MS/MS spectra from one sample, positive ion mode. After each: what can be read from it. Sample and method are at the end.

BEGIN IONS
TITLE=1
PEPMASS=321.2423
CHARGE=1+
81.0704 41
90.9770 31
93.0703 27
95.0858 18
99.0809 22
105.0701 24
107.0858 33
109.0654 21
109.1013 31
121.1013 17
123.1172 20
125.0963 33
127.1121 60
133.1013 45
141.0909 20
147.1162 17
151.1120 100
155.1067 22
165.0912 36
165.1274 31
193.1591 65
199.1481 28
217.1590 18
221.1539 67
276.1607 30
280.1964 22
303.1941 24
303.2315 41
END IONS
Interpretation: Composition C20H33O3+; not identified further. Retention time: 310 s.
Annotated peaks: m/z 81.0704 C6H9+ | m/z 93.0703 C7H9+ | m/z 95.0858 C7H11+ | m/z 99.0809 C6H11O+ | m/z 105.0701 C8H9+ | m/z 107.0858 C8H11+ | m/z 109.0654 C7H9O+ | m/z 109.1013 C8H13+ | m/z 121.1013 C9H13+ | m/z 123.1172 C9H15+ | m/z 125.0963 C8H13O+ | m/z 127.1121 C8H15O+ | m/z 133.1013 C10H13+ | m/z 141.0909 C8H13O2+ | m/z 147.1162 C11H15+ | m/z 151.1120 C10H15O+ | m/z 155.1067 C9H15O2+ | m/z 165.0912 C10H13O2+ | m/z 165.1274 C11H17O+ | m/z 193.1591 C13H21O+ | m/z 217.1590 C15H21O+ | m/z 221.1539 C14H21O2+ | m/z 303.2315 C20H31O2+

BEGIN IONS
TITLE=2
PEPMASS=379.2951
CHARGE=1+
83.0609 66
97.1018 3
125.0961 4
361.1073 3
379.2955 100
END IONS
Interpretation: Composition C22H39N2O3+; not identified further. Retention time: 310 s.
Annotated peaks: m/z 83.0609 C4H7N2+ | m/z 97.1018 C7H13+ | m/z 125.0961 C8H13O+ | m/z 379.2955 precursor
Possible structures for C22H38N2O3 [M+H]+ (probability): 0.21 O=C(O)C=CC(CCCCCCCCCCCCCCO)NC1=NC=CC1 (in silico) | 0.79 something else

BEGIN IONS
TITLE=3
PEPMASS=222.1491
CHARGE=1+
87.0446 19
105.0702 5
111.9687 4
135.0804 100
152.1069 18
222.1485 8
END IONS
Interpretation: Composition C13H20NO2+; not identified further. Likely class: Phenol ethers. Retention time: 311 s.
Annotated peaks: m/z 87.0446 C4H7O2+ | m/z 105.0702 C8H9+ | m/z 135.0804 C9H11O+ | m/z 152.1069 C9H14NO+ | m/z 222.1485 precursor

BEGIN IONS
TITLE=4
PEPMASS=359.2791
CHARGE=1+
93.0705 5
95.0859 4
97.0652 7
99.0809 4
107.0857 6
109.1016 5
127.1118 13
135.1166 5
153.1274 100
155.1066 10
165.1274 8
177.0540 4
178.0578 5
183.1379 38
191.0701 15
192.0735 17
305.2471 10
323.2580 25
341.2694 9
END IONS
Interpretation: Likely formula C20H38O5 ([M+H]+, ion C20H39O5+). Retention time: 314 s.
Annotated peaks: m/z 93.0705 C7H9+ | m/z 95.0859 C7H11+ | m/z 97.0652 C6H9O+ | m/z 99.0809 C6H11O+ | m/z 107.0857 C8H11+ | m/z 109.1016 C8H13+ | m/z 127.1118 C8H15O+ | m/z 135.1166 C10H15+ | m/z 153.1274 C10H17O+ | m/z 155.1066 C9H15O2+ | m/z 165.1274 C11H17O+ | m/z 183.1379 C11H19O2+ | m/z 305.2471 C20H33O2+ | m/z 323.2580 C20H35O3+ | m/z 341.2694 C20H37O4+

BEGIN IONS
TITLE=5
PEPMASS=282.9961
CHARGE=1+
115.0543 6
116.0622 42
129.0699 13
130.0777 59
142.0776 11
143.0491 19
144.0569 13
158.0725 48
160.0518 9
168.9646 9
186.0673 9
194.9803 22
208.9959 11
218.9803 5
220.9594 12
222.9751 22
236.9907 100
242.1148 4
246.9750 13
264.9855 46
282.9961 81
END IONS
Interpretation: Likely formula C12H11BrO3 ([M+H]+, ion C12H12BrO3+). Retention time: 319 s.
Annotated peaks: m/z 115.0543 C9H7+ | m/z 116.0622 C9H8+• | m/z 129.0699 C10H9+ | m/z 130.0777 C10H10+• | m/z 142.0776 C11H10+• | m/z 143.0491 C10H7O+ | m/z 144.0569 C10H8O+• | m/z 158.0725 C11H10O+• | m/z 168.9646 C7H6Br+ | m/z 194.9803 C9H8Br+ | m/z 208.9959 C10H10Br+ | m/z 218.9803 C11H8Br+ | m/z 220.9594 C10H6BrO+ | m/z 222.9751 C10H8BrO+ | m/z 236.9907 C11H10BrO+ | m/z 246.9750 C12H8BrO+ | m/z 264.9855 C12H10BrO2+ | m/z 282.9961 precursor

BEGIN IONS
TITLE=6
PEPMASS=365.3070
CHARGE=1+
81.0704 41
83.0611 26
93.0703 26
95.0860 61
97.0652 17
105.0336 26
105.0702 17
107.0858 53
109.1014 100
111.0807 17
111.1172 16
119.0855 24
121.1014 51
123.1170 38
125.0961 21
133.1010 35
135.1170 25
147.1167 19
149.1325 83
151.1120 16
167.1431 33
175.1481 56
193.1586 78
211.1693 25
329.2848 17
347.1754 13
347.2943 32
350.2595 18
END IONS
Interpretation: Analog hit: FA 20:2 | [M+H]+ | delta +56.0262 | +C3H4O. So [M+H]+ of C23H40O3. Treat the relationship as a lead only. Retention time: 323 s.
Annotated peaks: m/z 81.0704 C6H9+ | m/z 93.0703 C7H9+ | m/z 95.0860 C7H11+ | m/z 97.0652 C6H9O+ | m/z 105.0702 C8H9+ | m/z 107.0858 C8H11+ | m/z 109.1014 C8H13+ | m/z 111.0807 C7H11O+ | m/z 111.1172 C8H15+ | m/z 119.0855 C9H11+ | m/z 121.1014 C9H13+ | m/z 123.1170 C9H15+ | m/z 133.1010 C10H13+ | m/z 135.1170 C10H15+ | m/z 147.1167 C11H15+ | m/z 149.1325 C11H17+ | m/z 151.1120 C10H15O+ | m/z 167.1431 C11H19O+ | m/z 175.1481 C13H19+ | m/z 193.1586 C13H21O+ | m/z 329.2848 C23H37O+ | m/z 347.2943 C23H39O2+

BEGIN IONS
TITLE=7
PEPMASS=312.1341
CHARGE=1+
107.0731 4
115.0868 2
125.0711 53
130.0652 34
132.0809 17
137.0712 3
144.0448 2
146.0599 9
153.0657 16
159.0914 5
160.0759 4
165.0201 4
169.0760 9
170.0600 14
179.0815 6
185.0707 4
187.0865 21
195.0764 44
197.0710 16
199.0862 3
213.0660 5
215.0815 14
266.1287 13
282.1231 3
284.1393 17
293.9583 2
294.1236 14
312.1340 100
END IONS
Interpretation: Composition C17H18N3O3+; not identified further. Retention time: 324 s.
Annotated peaks: m/z 115.0868 C5H11N2O+ | m/z 125.0711 C6H9N2O+ | m/z 130.0652 C9H8N+ | m/z 132.0809 C9H10N+ | m/z 137.0712 C7H9N2O+ | m/z 144.0448 C9H6NO+ | m/z 146.0599 C9H8NO+ | m/z 153.0657 C7H9N2O2+ | m/z 159.0914 C10H11N2+ | m/z 160.0759 C10H10NO+ | m/z 169.0760 C11H9N2+ | m/z 170.0600 C11H8NO+ | m/z 179.0815 C9H11N2O2+ | m/z 185.0707 C11H9N2O+ | m/z 187.0865 C11H11N2O+ | m/z 195.0764 C9H11N2O3+ | m/z 197.0710 C12H9N2O+ | m/z 199.0862 C12H11N2O+ | m/z 213.0660 C12H9N2O2+ | m/z 215.0815 C12H11N2O2+ | m/z 266.1287 C16H16N3O+ | m/z 282.1231 C16H16N3O2+ | m/z 284.1393 C16H18N3O2+ | m/z 294.1236 C17H16N3O2+ | m/z 312.1340 precursor

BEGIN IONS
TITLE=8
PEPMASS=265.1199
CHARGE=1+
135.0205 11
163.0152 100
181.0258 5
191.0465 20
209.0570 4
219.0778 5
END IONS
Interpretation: Likely formula C11H21O5P ([M+H]+, ion C11H22O5P+). Likely class: Organic phosphonic acids and derivatives. Retention time: 325 s.
Annotated peaks: m/z 135.0205 C4H8O3P+ | m/z 163.0152 C5H8O4P+ | m/z 181.0258 C5H10O5P+ | m/z 191.0465 C7H12O4P+ | m/z 209.0570 C7H14O5P+ | m/z 219.0778 C9H16O4P+

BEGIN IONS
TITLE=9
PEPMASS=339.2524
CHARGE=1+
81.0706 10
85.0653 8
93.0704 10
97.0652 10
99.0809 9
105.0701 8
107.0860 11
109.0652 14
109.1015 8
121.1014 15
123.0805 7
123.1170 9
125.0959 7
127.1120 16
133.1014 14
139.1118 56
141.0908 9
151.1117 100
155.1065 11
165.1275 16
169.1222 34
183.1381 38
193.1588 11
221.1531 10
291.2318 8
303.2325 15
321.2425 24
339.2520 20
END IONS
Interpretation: Composition C20H35O4+; not identified further. Retention time: 328 s.
Annotated peaks: m/z 81.0706 C6H9+ | m/z 85.0653 C5H9O+ | m/z 93.0704 C7H9+ | m/z 97.0652 C6H9O+ | m/z 99.0809 C6H11O+ | m/z 105.0701 C8H9+ | m/z 107.0860 C8H11+ | m/z 109.0652 C7H9O+ | m/z 109.1015 C8H13+ | m/z 121.1014 C9H13+ | m/z 123.0805 C8H11O+ | m/z 123.1170 C9H15+ | m/z 125.0959 C8H13O+ | m/z 127.1120 C8H15O+ | m/z 133.1014 C10H13+ | m/z 139.1118 C9H15O+ | m/z 141.0908 C8H13O2+ | m/z 151.1117 C10H15O+ | m/z 155.1065 C9H15O2+ | m/z 165.1275 C11H17O+ | m/z 169.1222 C10H17O2+ | m/z 183.1381 C11H19O2+ | m/z 193.1588 C13H21O+ | m/z 221.1531 C14H21O2+ | m/z 291.2318 C19H31O2+ | m/z 303.2325 C20H31O2+ | m/z 321.2425 C20H33O3+ | m/z 339.2520 precursor

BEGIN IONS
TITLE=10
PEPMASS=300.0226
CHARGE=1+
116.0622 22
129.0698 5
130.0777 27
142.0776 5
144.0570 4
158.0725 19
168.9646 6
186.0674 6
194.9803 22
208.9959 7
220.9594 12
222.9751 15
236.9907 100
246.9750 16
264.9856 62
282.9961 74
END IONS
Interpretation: Likely formula C12H11BrO3 ([M+NH4]+, ion C12H15BrNO3+). Retention time: 330 s.
Annotated peaks: m/z 116.0622 C9H8+• | m/z 129.0698 C10H9+ | m/z 130.0777 C10H10+• | m/z 158.0725 C11H10O+• | m/z 168.9646 C7H6Br+ | m/z 194.9803 C9H8Br+ | m/z 208.9959 C10H10Br+ | m/z 220.9594 C10H6BrO+ | m/z 222.9751 C10H8BrO+ | m/z 236.9907 C11H10BrO+ | m/z 246.9750 C12H8BrO+ | m/z 264.9856 C12H10BrO2+ | m/z 282.9961 C12H12BrO3+
Possible structures for C12H11BrO3 [M+NH4]+ (probability): 0.06 CC(=O)C1(c2ccc(Br)cc2)CCC(=O)O1 (in silico) | 0.05 CC(=O)C1CC(=O)OC1c1ccc(Br)cc1 (in silico) | 0.03 CC(=O)C1(c2ccc(Br)cc2)CCOC1=O (in silico) | 0.86 something else

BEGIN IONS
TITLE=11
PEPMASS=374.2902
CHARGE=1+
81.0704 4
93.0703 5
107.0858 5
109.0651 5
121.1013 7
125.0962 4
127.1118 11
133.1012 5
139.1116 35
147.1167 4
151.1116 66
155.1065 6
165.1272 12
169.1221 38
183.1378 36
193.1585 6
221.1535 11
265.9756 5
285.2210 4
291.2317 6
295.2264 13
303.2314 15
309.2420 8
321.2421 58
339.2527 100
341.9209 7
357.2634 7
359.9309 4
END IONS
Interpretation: Likely formula C20H36O5 ([M+NH4]+, ion C20H40NO5+). Retention time: 331 s.
Annotated peaks: m/z 81.0704 C6H9+ | m/z 93.0703 C7H9+ | m/z 107.0858 C8H11+ | m/z 109.0651 C7H9O+ | m/z 121.1013 C9H13+ | m/z 125.0962 C8H13O+ | m/z 127.1118 C8H15O+ | m/z 133.1012 C10H13+ | m/z 139.1116 C9H15O+ | m/z 147.1167 C11H15+ | m/z 151.1116 C10H15O+ | m/z 155.1065 C9H15O2+ | m/z 165.1272 C11H17O+ | m/z 169.1221 C10H17O2+ | m/z 183.1378 C11H19O2+ | m/z 193.1585 C13H21O+ | m/z 285.2210 C20H29O+ | m/z 291.2317 C19H31O2+ | m/z 295.2264 C18H31O3+ | m/z 303.2314 C20H31O2+ | m/z 309.2420 C19H33O3+ | m/z 321.2421 C20H33O3+ | m/z 339.2527 C20H35O4+ | m/z 357.2634 C20H37O5+

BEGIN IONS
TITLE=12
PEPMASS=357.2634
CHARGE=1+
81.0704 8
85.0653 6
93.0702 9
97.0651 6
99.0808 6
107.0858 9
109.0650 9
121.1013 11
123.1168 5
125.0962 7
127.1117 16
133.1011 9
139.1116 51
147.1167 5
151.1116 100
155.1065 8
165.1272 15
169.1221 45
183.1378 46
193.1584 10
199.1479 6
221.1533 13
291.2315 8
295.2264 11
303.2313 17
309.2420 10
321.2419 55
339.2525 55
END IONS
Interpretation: Composition C20H37O5+; not identified further. Retention time: 333 s.
Annotated peaks: m/z 81.0704 C6H9+ | m/z 85.0653 C5H9O+ | m/z 93.0702 C7H9+ | m/z 97.0651 C6H9O+ | m/z 99.0808 C6H11O+ | m/z 107.0858 C8H11+ | m/z 109.0650 C7H9O+ | m/z 121.1013 C9H13+ | m/z 123.1168 C9H15+ | m/z 125.0962 C8H13O+ | m/z 127.1117 C8H15O+ | m/z 133.1011 C10H13+ | m/z 139.1116 C9H15O+ | m/z 147.1167 C11H15+ | m/z 151.1116 C10H15O+ | m/z 155.1065 C9H15O2+ | m/z 165.1272 C11H17O+ | m/z 169.1221 C10H17O2+ | m/z 183.1378 C11H19O2+ | m/z 193.1584 C13H21O+ | m/z 291.2315 C19H31O2+ | m/z 295.2264 C18H31O3+ | m/z 303.2313 C20H31O2+ | m/z 309.2420 C19H33O3+ | m/z 321.2419 C20H33O3+ | m/z 339.2525 C20H35O4+

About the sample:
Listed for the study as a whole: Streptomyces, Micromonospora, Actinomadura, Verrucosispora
MS platform: Q Exactive
Strain: PTE-031
Method: Q Exactive, C18, positive mode
Medium: medium A1
Material: bacterial culture crude extract
Time: 7 days
Extract: ethyl acetate
Project: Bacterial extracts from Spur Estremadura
